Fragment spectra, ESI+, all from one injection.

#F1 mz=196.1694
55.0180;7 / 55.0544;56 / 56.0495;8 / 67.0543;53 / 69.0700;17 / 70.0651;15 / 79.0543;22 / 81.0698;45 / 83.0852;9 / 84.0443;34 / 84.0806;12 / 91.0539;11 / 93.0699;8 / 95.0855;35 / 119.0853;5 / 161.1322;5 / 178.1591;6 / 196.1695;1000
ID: Likely formula C12H21NO ([M+H]+, ion C12H22NO+). Observed at 280 s. CE 57.
Peak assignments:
196.1695: precursor
178.1591: C12H20N+
161.1322: C12H17+
119.0853: C9H11+
95.0855: C7H11+
93.0699: C7H9+
91.0539: C7H7+
84.0806: C5H10N+
84.0443: C4H6NO+
83.0852: C6H11+
81.0698: C6H9+
79.0543: C6H7+
70.0651: C4H8N+
69.0700: C5H9+
67.0543: C5H7+
56.0495: C3H6N+
55.0544: C4H7+
55.0180: C3H3O+
Candidates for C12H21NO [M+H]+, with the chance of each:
0.17 5-[(E)-oct-1-enyl]pyrrolidin-2-one, CCCCCCC=CC1CCC(=O)N1
0.83 other

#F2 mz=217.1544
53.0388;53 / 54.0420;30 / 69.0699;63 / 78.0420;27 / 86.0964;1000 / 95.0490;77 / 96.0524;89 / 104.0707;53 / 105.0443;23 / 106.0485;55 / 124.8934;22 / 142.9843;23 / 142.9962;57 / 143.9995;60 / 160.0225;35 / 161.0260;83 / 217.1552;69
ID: Likely formula C10H20N2O3 ([M+H]+, ion C10H21N2O3+). Likely class: Carboxylic acids and derivatives. Observed at 279 s. CE 57.
Peak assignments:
217.1552: precursor
104.0707: C4H10NO2+
95.0490: C6H7O+
86.0964: C5H12N+
69.0699: C5H9+
53.0388: C4H5+
Candidates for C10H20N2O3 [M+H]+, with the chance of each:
0.05 ethyl 2-[[(2S)-2-amino-4-methylpentanoyl]amino]acetate, CCOC(=O)CNC(=O)C(N)CC(C)C
0.03 COC(=O)C(C)NC(=O)C(N)CC(C)C
0.03 4-[[(2S)-2-amino-4-methylpentanoyl]amino]butanoic acid, CC(C)CC(N)C(=O)NCCCC(=O)O (in silico)
0.89 other

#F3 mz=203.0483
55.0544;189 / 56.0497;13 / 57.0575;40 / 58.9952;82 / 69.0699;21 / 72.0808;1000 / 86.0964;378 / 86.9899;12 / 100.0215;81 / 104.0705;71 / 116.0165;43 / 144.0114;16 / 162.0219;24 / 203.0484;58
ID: Composition C7H11N2O3S+; not identified further. Likely class: Carboxylic acids and derivatives. Observed at 280 s. CE 57.
Peak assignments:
203.0484: precursor
116.0165: C4H6NOS+
104.0705: C4H10NO2+
100.0215: C4H6NS+
72.0808: C4H10N+
58.9952: C2H3S+
55.0544: C4H7+
Candidates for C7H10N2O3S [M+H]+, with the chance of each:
0.18 CC1=NC(C(=O)NCC(=O)O)CS1 (in silico)
0.82 other

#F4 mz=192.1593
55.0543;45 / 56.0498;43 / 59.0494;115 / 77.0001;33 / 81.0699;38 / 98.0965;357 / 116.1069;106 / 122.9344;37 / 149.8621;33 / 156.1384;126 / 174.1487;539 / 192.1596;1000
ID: Triisopropanolamine, C9H21NO3, [M+H]+, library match (level 2). SMILES CC(O)CN(CC(C)O)CC(C)O. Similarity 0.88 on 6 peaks. Observed at 279 s. CE 57.
Peak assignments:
192.1596: precursor
174.1487: C9H20NO2+
156.1384: C9H18NO+
116.1069: C6H14NO+
98.0965: C6H12N+
81.0699: C6H9+
59.0494: C3H7O+

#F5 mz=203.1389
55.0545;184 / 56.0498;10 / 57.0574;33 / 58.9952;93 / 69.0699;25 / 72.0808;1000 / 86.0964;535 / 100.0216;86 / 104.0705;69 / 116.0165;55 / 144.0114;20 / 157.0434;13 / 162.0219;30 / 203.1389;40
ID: Composition C9H19N2O3+; not identified further. Observed at 279 s. CE 57.
Peak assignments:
203.1389: precursor
104.0705: C4H10NO2+
86.0964: C5H12N+
72.0808: C4H10N+
55.0545: C4H7+

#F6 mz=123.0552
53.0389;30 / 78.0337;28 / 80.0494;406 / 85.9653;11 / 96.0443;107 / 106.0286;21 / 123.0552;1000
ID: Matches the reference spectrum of Nicotinamide. Formula C6H6N2O, ion [M+H]+, structure N=C(O)c1cccnc1. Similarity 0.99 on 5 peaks. Observed at 280 s. CE 57.
Peak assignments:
123.0552: precursor
106.0286: C6H4NO+
96.0443: C5H6NO+
80.0494: C5H6N+
78.0337: C5H4N+
53.0389: C4H5+

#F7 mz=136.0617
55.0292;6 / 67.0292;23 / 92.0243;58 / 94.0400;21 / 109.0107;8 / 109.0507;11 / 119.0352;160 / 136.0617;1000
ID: Composition C5H6N5+; not identified further. Likely class: Imidazopyrimidines. May be an in-source fragment. Observed at 279 s. CE 57.
Peak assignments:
136.0617: precursor
119.0352: C5H3N4+
109.0507: C4H5N4+
94.0400: C4H4N3+
92.0243: C4H2N3+
67.0292: C3H3N2+

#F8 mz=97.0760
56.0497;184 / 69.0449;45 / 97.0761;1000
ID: Composition C5H9N2+; not identified further. Observed at 278 s. CE 57.
Peak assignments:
97.0761: precursor
69.0449: C3H5N2+
56.0497: C3H6N+

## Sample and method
Species: Homo sapiens
Mass spectrometer: Thermo Q Exactive HF hybrid Orbitrap
Strain: A549
Treatment: mock infection (DMEM only)
Time: 4 days
Material: A549 cells
Sample metadata: genotype: Human
Data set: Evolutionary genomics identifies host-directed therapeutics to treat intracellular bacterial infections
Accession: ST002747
